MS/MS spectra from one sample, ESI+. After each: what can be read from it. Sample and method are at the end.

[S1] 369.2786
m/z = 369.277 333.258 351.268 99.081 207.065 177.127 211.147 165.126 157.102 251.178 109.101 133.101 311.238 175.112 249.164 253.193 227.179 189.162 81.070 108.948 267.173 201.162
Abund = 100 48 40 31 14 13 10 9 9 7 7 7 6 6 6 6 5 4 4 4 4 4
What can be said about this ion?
Composition C25H37O2+; not identified further. Confidence 1.00. RT = 549 s.
Peak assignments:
  81.070 = C6H9+
  99.081 = C6H11O+
  109.101 = C8H13+
  133.101 = C10H13+
  157.102 = C12H13+
  165.126 = C11H17O+
  175.112 = C12H15O+
  177.127 = C12H17O+
  211.147 = C16H19+
  227.179 = C17H23+
  267.173 = C19H23O+
  333.258 = C25H33+ loss of 2 H2O
  351.268 = C25H35O+ loss of H2O
  369.277 = C25H37O2+ precursor

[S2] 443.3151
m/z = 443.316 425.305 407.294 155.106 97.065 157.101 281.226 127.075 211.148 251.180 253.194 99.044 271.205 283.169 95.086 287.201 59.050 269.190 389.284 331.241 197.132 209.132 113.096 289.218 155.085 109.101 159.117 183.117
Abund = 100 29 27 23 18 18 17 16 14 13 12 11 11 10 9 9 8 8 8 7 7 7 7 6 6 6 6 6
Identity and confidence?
Composition C28H43O4+; not identified further. Likely class: Steroids and steroid derivatives. Confidence 1.00. RT = 545 s.
Peak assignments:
  59.050 = C3H7O+
  95.086 = C7H11+
  97.065 = C6H9O+
  99.044 = C5H7O2+
  109.101 = C8H13+
  113.096 = C7H13O+
  127.075 = C7H11O2+
  155.085 = C12H11+
  155.106 = C9H15O2+
  157.101 = C12H13+
  159.117 = C12H15+
  183.117 = C14H15+
  197.132 = C15H17+
  209.132 = C16H17+
  211.148 = C16H19+
  251.180 = C19H23+
  253.194 = C19H25+
  269.190 = C19H25O+
  271.205 = C19H27O+
  281.226 = C21H29+
  283.169 = C19H23O2+
  287.201 = C19H27O2+
  331.241 = C25H31+
  389.284 = C28H37O+ loss of 3 H2O
  407.294 = C28H39O2+ loss of 2 H2O
  425.305 = C28H41O3+ loss of H2O
  443.316 = C28H43O4+ precursor

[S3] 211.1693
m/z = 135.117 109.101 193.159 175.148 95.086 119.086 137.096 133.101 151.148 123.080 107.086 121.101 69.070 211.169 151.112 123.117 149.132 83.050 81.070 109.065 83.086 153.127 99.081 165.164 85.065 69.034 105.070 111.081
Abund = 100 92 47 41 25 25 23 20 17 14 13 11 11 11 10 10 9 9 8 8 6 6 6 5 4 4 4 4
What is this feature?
Composition C13H23O2+; not identified further. Confidence 1.00. RT = 556 s.
Peak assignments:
  69.070 = C5H9+
  81.070 = C6H9+
  83.050 = C5H7O+
  83.086 = C6H11+
  85.065 = C5H9O+
  95.086 = C7H11+
  99.081 = C6H11O+
  107.086 = C8H11+
  109.065 = C7H9O+
  109.101 = C8H13+
  123.080 = C8H11O+ loss of C5H12O
  123.117 = C9H15+ loss of C4H8O2
  133.101 = C10H13+ loss of C3H10O2
  135.117 = C10H15+ loss of C3H8O2
  137.096 = C9H13O+ loss of C4H10O
  149.132 = C11H17+ loss of C2H6O2
  151.112 = C10H15O+ loss of C3H8O
  151.148 = C11H19+ loss of C2H4O2
  153.127 = C10H17O+ loss of C3H6O
  165.164 = C12H21+ loss of CH2O2
  175.148 = C13H19+ loss of 2 H2O
  193.159 = C13H21O+ loss of H2O
  211.169 = C13H23O2+ precursor

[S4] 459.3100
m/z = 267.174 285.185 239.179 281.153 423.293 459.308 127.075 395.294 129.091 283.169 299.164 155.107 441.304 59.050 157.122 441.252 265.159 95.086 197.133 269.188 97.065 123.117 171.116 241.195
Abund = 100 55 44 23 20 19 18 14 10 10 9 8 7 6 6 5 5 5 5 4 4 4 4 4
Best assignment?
Composition C28H43O5+; not identified further. Likely class: Steroids and steroid derivatives. Confidence 0.98. RT = 550 s.
Peak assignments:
  59.050 = C3H7O+
  95.086 = C7H11+
  97.065 = C6H9O+
  123.117 = C9H15+
  127.075 = C7H11O2+
  129.091 = C7H13O2+
  155.107 = C9H15O2+
  157.122 = C9H17O2+
  171.116 = C13H15+
  197.133 = C15H17+
  239.179 = C18H23+
  267.174 = C19H23O+
  283.169 = C19H23O2+
  285.185 = C19H25O2+
  299.164 = C19H23O3+
  395.294 = C27H39O2+ loss of CH2O2 + H2O
  459.308 = C28H43O5+ precursor

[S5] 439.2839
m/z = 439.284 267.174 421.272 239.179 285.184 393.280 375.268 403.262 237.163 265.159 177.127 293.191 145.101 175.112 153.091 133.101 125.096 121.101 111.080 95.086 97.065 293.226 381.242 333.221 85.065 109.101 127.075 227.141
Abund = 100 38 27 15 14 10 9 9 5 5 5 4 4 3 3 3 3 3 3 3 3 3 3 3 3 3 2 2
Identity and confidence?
Composition C28H39O4+; not identified further. Likely class: Steroids and steroid derivatives. Confidence 1.00. RT = 541 s.
Peak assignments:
  85.065 = C5H9O+
  95.086 = C7H11+
  97.065 = C6H9O+
  109.101 = C8H13+
  111.080 = C7H11O+
  125.096 = C8H13O+
  127.075 = C7H11O2+
  133.101 = C10H13+
  145.101 = C11H13+
  153.091 = C9H13O2+
  175.112 = C12H15O+
  177.127 = C12H17O+
  237.163 = C18H21+
  239.179 = C18H23+
  265.159 = C19H21O+
  267.174 = C19H23O+
  285.184 = C19H25O2+
  293.191 = C21H25O+
  293.226 = C22H29+
  333.221 = C24H29O+
  375.268 = C27H35O+ loss of CH2O2 + H2O
  381.242 = C25H33O3+ loss of C3H6O
  403.262 = C28H35O2+ loss of 2 H2O
  421.272 = C28H37O3+ loss of H2O
  439.284 = C28H39O4+ precursor

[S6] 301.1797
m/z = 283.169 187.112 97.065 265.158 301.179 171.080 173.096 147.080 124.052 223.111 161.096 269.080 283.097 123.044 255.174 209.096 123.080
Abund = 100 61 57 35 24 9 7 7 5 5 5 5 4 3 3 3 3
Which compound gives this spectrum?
C19H25O3+; most likely C19H24O3 as [M+H]+. No structure assigned. Confidence 0.93. RT = 554 s.
Peak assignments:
  97.065 = C6H9O+
  147.080 = C10H11O+
  161.096 = C11H13O+
  171.080 = C12H11O+
  173.096 = C12H13O+
  187.112 = C13H15O+
  223.111 = C16H15O+ loss of C3H10O2
  265.158 = C19H21O+ loss of 2 H2O
  283.169 = C19H23O2+ loss of H2O
  301.179 = C19H25O3+ precursor
Structure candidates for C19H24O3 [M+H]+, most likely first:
  CC12C=CC(=O)C=C1CCC1C2C(O)CC2(C)C(=O)CCC12 (16%)
  17beta-Hydroxy-3-methoxyestra-1,3,5(10)-trien-16-one, COc1ccc2c(c1)CCC1C2CCC2(C)C(O)C(=O)CC12 (4%)
  COc1ccc2c(c1)CCC1C2CCC2(C)OC(=O)CCC12 (3%)
  something else (77%)

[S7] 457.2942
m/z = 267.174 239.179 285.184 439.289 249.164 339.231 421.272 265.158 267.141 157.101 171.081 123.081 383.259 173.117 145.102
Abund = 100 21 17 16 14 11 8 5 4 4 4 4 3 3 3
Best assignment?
Composition C28H41O5+; not identified further. Likely class: Steroids and steroid derivatives. Confidence 1.00. RT = 546 s.
Peak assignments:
  157.101 = C12H13+
  171.081 = C12H11O+
  239.179 = C18H23+
  249.164 = C19H21+
  265.158 = C19H21O+
  267.174 = C19H23O+
  285.184 = C19H25O2+
  339.231 = C23H31O2+

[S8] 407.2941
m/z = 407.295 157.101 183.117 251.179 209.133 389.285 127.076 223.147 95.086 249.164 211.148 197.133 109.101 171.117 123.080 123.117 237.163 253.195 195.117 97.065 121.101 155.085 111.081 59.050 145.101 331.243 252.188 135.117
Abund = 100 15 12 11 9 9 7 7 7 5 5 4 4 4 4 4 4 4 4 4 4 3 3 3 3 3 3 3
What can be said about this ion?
Composition C28H39O2+; not identified further. Confidence 0.96. Co-elutes with S2, which gives this ion as a fragment: possibly formed in the source. RT = 548 s.
Peak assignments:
  59.050 = C3H7O+
  95.086 = C7H11+
  97.065 = C6H9O+
  109.101 = C8H13+
  111.081 = C7H11O+
  123.080 = C8H11O+
  123.117 = C9H15+
  127.076 = C7H11O2+
  135.117 = C10H15+
  145.101 = C11H13+
  155.085 = C12H11+
  157.101 = C12H13+
  171.117 = C13H15+
  183.117 = C14H15+
  195.117 = C15H15+
  197.133 = C15H17+
  209.133 = C16H17+
  211.148 = C16H19+
  223.147 = C17H19+
  237.163 = C18H21+
  249.164 = C19H21+
  251.179 = C19H23+
  252.188 = C19H24+•
  253.195 = C19H25+
  389.285 = C28H37O+ loss of H2O
  407.295 = C28H39O2+ precursor

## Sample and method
Organism: Solanum capsicoides
MS platform: Q Exactive Plus
Preparation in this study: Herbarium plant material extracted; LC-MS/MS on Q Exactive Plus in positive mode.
Run details: method: positive mode, Q Exactive Plus; material: herbarium plant specimen
Project: RFA Herbarium Solanum samples 2018
MassIVE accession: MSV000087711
